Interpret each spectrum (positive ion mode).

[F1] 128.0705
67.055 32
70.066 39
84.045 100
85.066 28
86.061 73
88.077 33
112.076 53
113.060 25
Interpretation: The ion is C6H10NO2+. Estimated probability 0.92. It comes off at 208 s. Collision energy 35.
Possible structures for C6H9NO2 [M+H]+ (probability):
- 0.24 N-acetyl-N-ethenylacetamide, C=CN(C(C)=O)C(C)=O
- 0.76 other
Peak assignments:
- 86.061 = C4H8NO+ (C2H2O lost)
- 85.066 = C5H9O+ (HNCO lost)
- 84.045 = C4H6NO+ (C2H4O lost)
- 70.066 = C4H8N+ (C2H2O2 lost)
- 67.055 = C5H7+ (CH3NO2 lost)

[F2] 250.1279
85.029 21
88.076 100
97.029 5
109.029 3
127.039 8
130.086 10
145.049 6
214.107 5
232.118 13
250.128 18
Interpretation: Ion C10H20NO6+, likely [M+H]+ of C10H19NO6; structure open. Estimated probability 0.92. It comes off at 215 s. Collision energy 35.
Possible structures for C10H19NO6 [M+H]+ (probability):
- 0.09 2-(hydroxymethyl)-6-morpholin-4-yloxane-3,4,5-triol, OCC1OC(N2CCOCC2)C(O)C(O)C1O
- 0.03 N-[3,4,5-trihydroxy-6-(hydroxymethyl)oxan-2-yl]butanamide, CCCC(=O)NC1OC(CO)C(O)C(O)C1O
- 0.88 other
Peak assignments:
- 250.128 = precursor
- 232.118 = C10H18NO5+ (H2O lost)
- 214.107 = C10H16NO4+ (2 H2O lost)
- 145.049 = C6H9O4+
- 130.086 = C6H12NO2+
- 127.039 = C6H7O3+
- 97.029 = C5H5O2+
- 88.076 = C4H10NO+
- 85.029 = C4H5O2+

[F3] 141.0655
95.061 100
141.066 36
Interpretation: Ion C6H9N2O2+, likely [M+H]+ of C6H8N2O2; structure open. Estimated probability 0.99. It comes off at 231 s. Collision energy 35.
Possible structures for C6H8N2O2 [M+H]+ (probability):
- 0.26 Methylimidazoleacetic acid, Cn1cnc(CC(=O)O)c1
- 0.74 other
Peak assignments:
- 141.066 = precursor
- 95.061 = C5H7N2+ (CH2O2 lost)

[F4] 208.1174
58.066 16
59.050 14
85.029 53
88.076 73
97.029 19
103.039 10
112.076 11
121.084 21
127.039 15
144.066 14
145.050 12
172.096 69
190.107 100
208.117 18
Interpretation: Ion C8H18NO5+, likely [M+H]+ of C8H17NO5; structure open. Likely class: Organooxygen compounds. Estimated probability 0.99. It comes off at 234 s. Collision energy 35.
Possible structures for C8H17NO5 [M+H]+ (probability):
- 0.15 2-(ethylamino)-6-(hydroxymethyl)oxane-3,4,5-triol, CCNC1OC(CO)C(O)C(O)C1O
- 0.09 3-(ethylamino)-6-(hydroxymethyl)oxane-2,4,5-triol, CCNC1C(O)OC(CO)C(O)C1O
- 0.05 2-(ethylamino)-3,4,5,6-tetrahydroxyhexanal, CCNC(C=O)C(O)C(O)C(O)CO
- 0.71 other
Peak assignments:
- 208.117 = precursor
- 190.107 = C8H16NO4+ (H2O lost)
- 172.096 = C8H14NO3+ (2 H2O lost)
- 145.050 = C6H9O4+ (C2H9NO lost)
- 144.066 = C6H10NO3+ (C2H8O2 lost)
- 127.039 = C6H7O3+ (C2H11NO2 lost)
- 112.076 = C6H10NO+ (C2H8O4 lost)
- 103.039 = C4H7O3+
- 97.029 = C5H5O2+
- 88.076 = C4H10NO+
- 85.029 = C4H5O2+
- 59.050 = C3H7O+
- 58.066 = C3H8N+

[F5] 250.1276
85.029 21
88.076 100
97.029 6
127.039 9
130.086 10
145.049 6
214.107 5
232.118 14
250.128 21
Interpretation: Ion C10H20NO6+, likely [M+H]+ of C10H19NO6; structure open. Estimated probability 0.92. It comes off at 237 s. Collision energy 35.
Possible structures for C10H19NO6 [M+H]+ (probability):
- 0.09 2-(hydroxymethyl)-6-morpholin-4-yloxane-3,4,5-triol, OCC1OC(N2CCOCC2)C(O)C(O)C1O
- 0.03 N-[3,4,5-trihydroxy-6-(hydroxymethyl)oxan-2-yl]butanamide, CCCC(=O)NC1OC(CO)C(O)C(O)C1O
- 0.88 other
Peak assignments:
- 250.128 = precursor
- 232.118 = C10H18NO5+ (H2O lost)
- 214.107 = C10H16NO4+ (2 H2O lost)
- 145.049 = C6H9O4+
- 130.086 = C6H12NO2+
- 127.039 = C6H7O3+
- 97.029 = C5H5O2+
- 88.076 = C4H10NO+
- 85.029 = C4H5O2+

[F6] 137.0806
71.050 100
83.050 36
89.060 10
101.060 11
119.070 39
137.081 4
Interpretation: The ion is C5H13O4+. Likely class: Organooxygen compounds. Estimated probability 1.00. It comes off at 244 s. Collision energy 35.
Peak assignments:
- 137.081 = precursor
- 119.070 = C5H11O3+ (H2O lost)
- 101.060 = C5H9O2+ (2 H2O lost)
- 89.060 = C4H9O2+ (CH4O2 lost)
- 83.050 = C5H7O+ (3 H2O lost)
- 71.050 = C4H7O+ (CH6O3 lost)

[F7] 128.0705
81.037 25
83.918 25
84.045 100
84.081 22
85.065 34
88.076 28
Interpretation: The ion is C6H10NO2+. Estimated probability 0.99. It comes off at 256 s. Collision energy 35.
Peak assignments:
- 85.065 = C5H9O+ (HNCO lost)
- 84.081 = C5H10N+ (CO2 lost)
- 84.045 = C4H6NO+ (C2H4O lost)

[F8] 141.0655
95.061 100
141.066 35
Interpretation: Ion C6H9N2O2+, likely [M+H]+ of C6H8N2O2; structure open. Estimated probability 0.99. It comes off at 259 s. Collision energy 35.
Possible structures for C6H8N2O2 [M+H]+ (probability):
- 0.26 Methylimidazoleacetic acid, Cn1cnc(CC(=O)O)c1
- 0.74 other
Peak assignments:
- 141.066 = precursor
- 95.061 = C5H7N2+ (CH2O2 lost)

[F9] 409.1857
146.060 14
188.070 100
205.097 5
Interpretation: The ion is C22H25N4O4+. Likely class: Indoles and derivatives. Estimated probability 0.99. It comes off at 309 s. Collision energy 35.
Possible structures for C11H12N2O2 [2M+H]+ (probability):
- 0.30 Tryptophan, NC(Cc1c[nH]c2ccccc12)C(=O)O
- 0.70 other
Peak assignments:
- 205.097 = C11H13N2O2+
- 188.070 = C11H10NO2+
- 146.060 = C9H8NO+

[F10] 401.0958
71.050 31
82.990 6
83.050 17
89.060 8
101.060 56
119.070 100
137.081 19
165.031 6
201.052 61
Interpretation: The ion is C10H27O12P2+. Estimated probability 0.91. It comes off at 325 s. Collision energy 35.
Peak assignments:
- 201.052 = C5H14O6P+
- 165.031 = C5H10O4P+
- 137.081 = C5H13O4+
- 119.070 = C5H11O3+
- 101.060 = C5H9O2+
- 89.060 = C4H9O2+
- 83.050 = C5H7O+
- 82.990 = H4O3P+
- 71.050 = C4H7O+

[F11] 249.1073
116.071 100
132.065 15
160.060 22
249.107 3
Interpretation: Ion C9H17N2O6+, likely [M+H]+ of C9H16N2O6; structure open. Likely class: Carboxylic acids and derivatives. Estimated probability 1.00. It comes off at 343 s. Collision energy 35.
Possible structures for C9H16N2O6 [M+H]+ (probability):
- 0.49 2-[2-[bis(carboxymethyl)amino]ethyl-methylamino]acetic acid, CN(CCN(CC(=O)O)CC(=O)O)CC(=O)O
- 0.06 CC(NCCN(CC(=O)O)CC(=O)O)C(=O)O (in silico)
- 0.45 other
Peak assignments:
- 249.107 = precursor
- 160.060 = C6H10NO4+ (C3H7NO2 lost)
- 132.065 = C5H10NO3+
- 116.071 = C5H10NO2+

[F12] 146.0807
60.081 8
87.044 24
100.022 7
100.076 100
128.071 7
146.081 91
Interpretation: Ion C6H12NO3+, likely [M+H]+ of C6H11NO3; structure open. Likely class: Carboxylic acids and derivatives. Estimated probability 0.97. It comes off at 368 s. Collision energy 35.
Possible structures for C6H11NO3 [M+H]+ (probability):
- 0.11 CN1CC(O)CC1C(=O)O
- 0.03 O=C(O)C1CCC(O)CN1
- 0.86 other
Peak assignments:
- 146.081 = precursor
- 128.071 = C6H10NO2+ (H2O lost)
- 100.076 = C5H10NO+ (CH2O2 lost)
- 87.044 = C4H7O2+ (C2H5NO lost)
- 60.081 = C3H10N+ (C3H2O3 lost)

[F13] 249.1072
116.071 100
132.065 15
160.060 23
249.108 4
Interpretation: Ion C9H17N2O6+, likely [M+H]+ of C9H16N2O6; structure open. Likely class: Carboxylic acids and derivatives. Estimated probability 0.99. It comes off at 377 s. Collision energy 35.
Possible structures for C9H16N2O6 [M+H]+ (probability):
- 0.49 2-[2-[bis(carboxymethyl)amino]ethyl-methylamino]acetic acid, CN(CCN(CC(=O)O)CC(=O)O)CC(=O)O
- 0.06 CC(NCCN(CC(=O)O)CC(=O)O)C(=O)O (in silico)
- 0.45 other
Peak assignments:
- 249.108 = precursor
- 160.060 = C6H10NO4+ (C3H7NO2 lost)
- 132.065 = C5H10NO3+
- 116.071 = C5H10NO2+

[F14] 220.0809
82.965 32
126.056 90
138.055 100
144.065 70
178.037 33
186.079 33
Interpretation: The ion is C8H14NO6+. Likely class: Organooxygen compounds. Estimated probability 0.97. It comes off at 390 s. Collision energy 35.
Possible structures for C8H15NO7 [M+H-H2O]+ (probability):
- 0.11 CC(=O)NC1C(OO)OC(CO)C(O)C1O
- 0.03 CC(=O)NC1C(O)OC(CO)C(O)C1OO (in silico)
- 0.86 other
Peak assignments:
- 144.065 = C6H10NO3+ (C2H4O3 lost)
- 138.055 = C7H8NO2+ (CH6O4 lost)
- 126.056 = C6H8NO2+ (C2H6O4 lost)

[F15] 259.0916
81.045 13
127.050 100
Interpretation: Ion C10H15N2O6+, likely [M+H]+ of C10H14N2O6; structure open. Estimated probability 0.97. It comes off at 394 s. Collision energy 35.
Possible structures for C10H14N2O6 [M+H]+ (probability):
- 0.45 Imidazoleacetic acid riboside, O=C(O)Cc1cn(C2OC(CO)C(O)C2O)cn1
- 0.55 other
Peak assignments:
- 127.050 = C5H7N2O2+
- 81.045 = C4H5N2+

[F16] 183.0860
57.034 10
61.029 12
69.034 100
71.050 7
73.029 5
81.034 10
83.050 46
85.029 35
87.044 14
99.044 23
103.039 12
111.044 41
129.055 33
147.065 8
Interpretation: Tentative: Mannitol (C6H14O6, [M+H]+), OCC(O)C(O)C(O)C(O)CO, or a close isomer. Class: Organooxygen compounds. It comes off at 406 s. Collision energy 35.
Peak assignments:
- 147.065 = C6H11O4+ (2 H2O lost)
- 129.055 = C6H9O3+ (3 H2O lost)
- 111.044 = C6H7O2+ (H8O4 lost)
- 103.039 = C4H7O3+ (C2H8O3 lost)
- 99.044 = C5H7O2+ (CH8O4 lost)
- 87.044 = C4H7O2+ (C2H8O4 lost)
- 85.029 = C4H5O2+ (C2H10O4 lost)
- 83.050 = C5H7O+
- 81.034 = C5H5O+
- 73.029 = C3H5O2+
- 71.050 = C4H7O+
- 69.034 = C4H5O+
- 61.029 = C2H5O2+
- 57.034 = C3H5O+

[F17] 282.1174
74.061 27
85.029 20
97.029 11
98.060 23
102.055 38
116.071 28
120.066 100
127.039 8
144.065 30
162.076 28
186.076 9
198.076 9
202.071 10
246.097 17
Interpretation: The ion is C10H20NO8+. Estimated probability 0.99. It comes off at 409 s. Collision energy 35.
Peak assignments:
- 246.097 = C10H16NO6+ (2 H2O lost)
- 202.071 = C8H12NO5+ (C2H8O3 lost)
- 198.076 = C9H12NO4+ (CH8O4 lost)
- 186.076 = C8H12NO4+ (C2H8O4 lost)
- 162.076 = C6H12NO4+
- 144.065 = C6H10NO3+
- 127.039 = C6H7O3+
- 120.066 = C4H10NO3+
- 116.071 = C5H10NO2+
- 102.055 = C4H8NO2+
- 98.060 = C5H8NO+
- 97.029 = C5H5O2+
- 85.029 = C4H5O2+
- 74.061 = C3H8NO+

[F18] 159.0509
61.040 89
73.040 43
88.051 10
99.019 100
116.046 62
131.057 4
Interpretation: Allantoin, C4H6N4O3, [M+H]+, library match (level 2). SMILES NC(=O)NC1NC(=O)NC1=O Alternative with the same formula: allantonin (NC(=O)Nc1[nH]c(=O)[nH]c1O). (Azoles). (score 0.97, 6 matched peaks). It comes off at 409 s. Collision energy 35.
Peak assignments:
- 116.046 = C3H6N3O2+ (HNCO lost)
- 99.019 = C3H3N2O2+ (CH4N2O lost)
- 73.040 = C2H5N2O+ (C2H2N2O2 lost)

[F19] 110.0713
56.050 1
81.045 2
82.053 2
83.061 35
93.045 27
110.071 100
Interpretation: Ion C5H8N3+, likely [M+H]+ of C5H7N3; structure open. Estimated probability 0.91. It comes off at 442 s. Collision energy 35.
Possible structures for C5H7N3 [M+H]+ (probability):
- 0.07 2-(1H-imidazol-5-yl)ethenamine, NC=Cc1cnc[nH]1
- 0.04 3,4-diaminopyridine, N=c1cc[nH]cc1N
- 0.89 other
Peak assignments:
- 110.071 = precursor
- 93.045 = C5H5N2+ (NH3 lost)
- 83.061 = C4H7N2+ (HCN lost)
- 81.045 = C4H5N2+ (CH3N lost)

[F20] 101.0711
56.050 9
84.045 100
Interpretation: The ion is C4H9N2O+. Estimated probability 1.00. It comes off at 448 s. Collision energy 35.
Peak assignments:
- 84.045 = C4H6NO+ (NH3 lost)
- 56.050 = C3H6N+ (CH3NO lost)

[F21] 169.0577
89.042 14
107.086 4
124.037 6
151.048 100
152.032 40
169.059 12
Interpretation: [M+Na]+ of C5H10N2O3: Glutamine, NC(=O)CCC(N)C(=O)O. Likely class: Carboxylic acids and derivatives. Estimated probability 0.93. It comes off at 457 s. Collision energy 35.
Possible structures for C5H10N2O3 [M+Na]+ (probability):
- 0.93 Glutamine, NC(=O)CCC(N)C(=O)O
- 0.07 other
Peak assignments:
- 169.059 = precursor
- 152.032 = C5H7NNaO3+ (NH3 lost)
- 151.048 = C5H8N2NaO2+ (H2O lost)
- 124.037 = C4H7NNaO2+ (CH3NO lost)

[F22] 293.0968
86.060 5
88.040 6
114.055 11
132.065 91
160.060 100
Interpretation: C10H16N2O8, seen as [M+H]+. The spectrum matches EDTA, O=C(O)CN(CCN(CC(=O)O)CC(=O)O)CC(=O)O (MSI level 2). Compound class: Carboxylic acids and derivatives. It comes off at 466 s. Collision energy 35.
Peak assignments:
- 160.060 = C6H10NO4+ from *CCN(CC(=O)O)CC(=O)O
- 132.065 = C5H10NO3+
- 114.055 = C5H8NO2+
- 88.040 = C3H6NO2+
- 86.060 = C4H8NO+

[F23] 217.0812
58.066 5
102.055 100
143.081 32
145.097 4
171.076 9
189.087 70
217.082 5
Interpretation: Ion C8H13N2O5+, likely [M+H]+ of C8H12N2O5; structure open. Likely class: Carboxylic acids and derivatives. Estimated probability 0.86. It comes off at 466 s. Collision energy 35.
Possible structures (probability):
- 0.22 2-[4-(carboxymethyl)-3-oxopiperazin-1-yl]acetic acid, O=C(O)CN1CCN(CC(=O)O)C(=O)C1 as [M+H]+
- 0.11 Ethylenediaminetriacetic acid, O=C(O)CNCCN(CC(=O)O)CC(=O)O as [M+H-H2O]+
- 0.67 other
Peak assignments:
- 217.082 = precursor
- 189.087 = C7H13N2O4+ (CO lost)
- 171.076 = C7H11N2O3+ (CH2O2 lost)
- 145.097 = C6H13N2O2+ (C2O3 lost)
- 143.081 = C6H11N2O2+ (C2H2O3 lost)
- 102.055 = C4H8NO2+
- 58.066 = C3H8N+

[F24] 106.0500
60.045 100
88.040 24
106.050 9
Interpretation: [M+H]+ of C3H7NO3: SERINE, NC(CO)C(=O)O. Likely class: Carboxylic acids and derivatives. Estimated probability 0.92. It comes off at 481 s. Collision energy 35.
Possible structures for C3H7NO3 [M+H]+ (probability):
- 0.92 SERINE, NC(CO)C(=O)O
- 0.08 other
Peak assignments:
- 106.050 = precursor
- 88.040 = C3H6NO2+ (H2O lost)
- 60.045 = C2H6NO+ (CH2O2 lost)

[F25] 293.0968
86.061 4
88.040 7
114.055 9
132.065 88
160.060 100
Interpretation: Neutral formula C10H16N2O8 ([M+H]+); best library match EDTA, SMILES O=C(O)CN(CCN(CC(=O)O)CC(=O)O)CC(=O)O. Class: Organic acids and derivatives > Carboxylic acids and derivatives. It comes off at 490 s. Collision energy 35.
Peak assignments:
- 160.060 = C6H10NO4+ from *CCN(CC(=O)O)CC(=O)O
- 132.065 = C5H10NO3+
- 114.055 = C5H8NO2+
- 88.040 = C3H6NO2+
- 86.061 = C4H8NO+

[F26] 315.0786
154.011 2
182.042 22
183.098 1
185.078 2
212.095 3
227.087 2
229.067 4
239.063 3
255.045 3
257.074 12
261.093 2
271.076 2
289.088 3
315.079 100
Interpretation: C10H16N2O8, [M+Na]+: EDTA or an isomer (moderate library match). C(=O)(O)CN(CCN(CC(=O)O)CC(=O)O)CC(=O)O. (Carboxylic acids and derivatives). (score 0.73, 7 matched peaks). It comes off at 500 s. Collision energy 35.
Peak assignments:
- 315.079 = precursor
- 257.074 = C8H14N2NaO6+ (C2H2O2 lost)
- 239.063 = C8H12N2NaO5+ (C2H4O3 lost)
- 182.042 = C6H9NNaO4+
- 154.011 = C4H5NNaO4+

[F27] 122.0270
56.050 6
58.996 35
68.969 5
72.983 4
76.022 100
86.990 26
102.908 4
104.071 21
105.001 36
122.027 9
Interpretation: The ion is C3H8NO2S+. Likely class: Carboxylic acids and derivatives. Possibly formed in the source. Estimated probability 1.00. It comes off at 503 s. Collision energy 35.
Peak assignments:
- 122.027 = precursor
- 105.001 = C3H5O2S+ (NH3 lost)
- 86.990 = C3H3OS+ (H2O + NH3 lost)
- 76.022 = C2H6NS+ (CH2O2 lost)
- 58.996 = C2H3S+ (CH5NO2 lost)
- 56.050 = C3H6N+ (H2O2S lost)

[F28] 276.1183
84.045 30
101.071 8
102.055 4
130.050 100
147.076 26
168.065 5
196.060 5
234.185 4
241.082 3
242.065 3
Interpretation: [M+H]+, C10H17N3O6, NC(=O)CCC(NC(=O)CCC(N)C(=O)O)C(=O)O, gamma-Glutamylglutamine [level 2] The spectrum does not separate it from Glu-Gln (NC(=O)CCC(NC(=O)C(N)CCC(=O)O)C(=O)O). Compound class: Carboxylic acids and derivatives. It comes off at 506 s. Collision energy 35.
Peak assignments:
- 241.082 = C10H13N2O5+ (H2O + NH3 lost)
- 196.060 = C9H10NO4+ (CH8N2O2 lost)
- 168.065 = C8H10NO3+
- 147.076 = C5H11N2O3+
- 130.050 = C5H8NO3+
- 102.055 = C4H8NO2+
- 101.071 = C4H9N2O+
- 84.045 = C4H6NO+

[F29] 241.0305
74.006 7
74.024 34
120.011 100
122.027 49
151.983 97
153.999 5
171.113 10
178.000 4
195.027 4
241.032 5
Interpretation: Cystine, C6H12N2O4S2, [M+H]+, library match (level 2). SMILES NC(CSSCC(N)C(=O)O)C(=O)O. Compound class: Organic acids and derivatives > Carboxylic acids and derivatives. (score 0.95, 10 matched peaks). It comes off at 506 s. Collision energy 35.
Peak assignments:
- 241.032 = precursor
- 195.027 = C5H11N2O2S2+ (CH2O2 lost)
- 178.000 = C5H8NO2S2+ (CH5NO2 lost)
- 153.999 = C3H8NO2S2+ (C3H5NO2 lost)
- 151.983 = C3H6NO2S2+ (C3H7NO2 lost)
- 122.027 = C3H8NO2S+
- 120.011 = C3H6NO2S+
- 74.024 = C2H4NO2+
- 74.006 = C2H4NS+

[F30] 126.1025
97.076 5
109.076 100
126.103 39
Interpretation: Ion C6H12N3+, likely [M+H]+ of C6H11N3; structure open. Likely class: Organonitrogen compounds. Estimated probability 1.00. It comes off at 519 s. Collision energy 35.
Peak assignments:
- 126.103 = precursor
- 109.076 = C6H9N2+ (NH3 lost)
- 97.076 = C5H9N2+ (CH3N lost)

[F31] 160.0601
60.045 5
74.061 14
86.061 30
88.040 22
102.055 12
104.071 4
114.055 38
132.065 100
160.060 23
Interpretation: The ion is C6H10NO4+. Likely class: Carboxylic acids and derivatives. Estimated probability 1.00. It comes off at 537 s. Collision energy 35.
Peak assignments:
- 160.060 = precursor
- 132.065 = C5H10NO3+ (CO lost)
- 114.055 = C5H8NO2+ (CH2O2 lost)
- 102.055 = C4H8NO2+ (C2H2O2 lost)
- 88.040 = C3H6NO2+ (C3H4O2 lost)
- 86.061 = C4H8NO+ (C2H2O3 lost)
- 74.061 = C3H8NO+ (C3H2O3 lost)
- 60.045 = C2H6NO+

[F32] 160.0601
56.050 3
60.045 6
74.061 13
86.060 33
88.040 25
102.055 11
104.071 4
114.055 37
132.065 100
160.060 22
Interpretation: The ion is C6H10NO4+. Likely class: Carboxylic acids and derivatives. Estimated probability 1.00. It comes off at 561 s. Collision energy 35.
Peak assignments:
- 160.060 = precursor
- 132.065 = C5H10NO3+ (CO lost)
- 114.055 = C5H8NO2+ (CH2O2 lost)
- 104.071 = C4H10NO2+ (C2O2 lost)
- 102.055 = C4H8NO2+ (C2H2O2 lost)
- 88.040 = C3H6NO2+ (C3H4O2 lost)
- 86.060 = C4H8NO+ (C2H2O3 lost)
- 74.061 = C3H8NO+ (C3H2O3 lost)
- 60.045 = C2H6NO+

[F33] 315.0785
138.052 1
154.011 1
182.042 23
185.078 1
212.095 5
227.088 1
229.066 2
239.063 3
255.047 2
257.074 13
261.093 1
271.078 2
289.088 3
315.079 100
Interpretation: [M+Na]+ of C10H16N2O8. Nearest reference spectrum EDTA, O=C(O)CN(CCN(CC(=O)O)CC(=O)O)CC(=O)O; the fit is partial, so an isomer is as likely. Class: Carboxylic acids and derivatives. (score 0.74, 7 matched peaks). It comes off at 583 s. Collision energy 35.
Peak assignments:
- 315.079 = precursor
- 257.074 = C8H14N2NaO6+ (C2H2O2 lost)
- 239.063 = C8H12N2NaO5+ (C2H4O3 lost)
- 182.042 = C6H9NNaO4+
- 154.011 = C4H5NNaO4+
- 138.052 = C5H9NNaO2+

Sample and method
Organism: Mus musculus
Mass spectrometer: Thermo Q Exactive Orbitrap
Study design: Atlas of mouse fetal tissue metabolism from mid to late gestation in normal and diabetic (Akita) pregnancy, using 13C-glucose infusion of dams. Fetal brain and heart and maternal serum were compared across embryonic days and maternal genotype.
Material: maternal serum
Health: normal pregnancy (euglycemic)
Time: embryonic day 18
Genotype: wild type dam
Treatment: 13C-glucose infusion of dam for 3 hours
Project: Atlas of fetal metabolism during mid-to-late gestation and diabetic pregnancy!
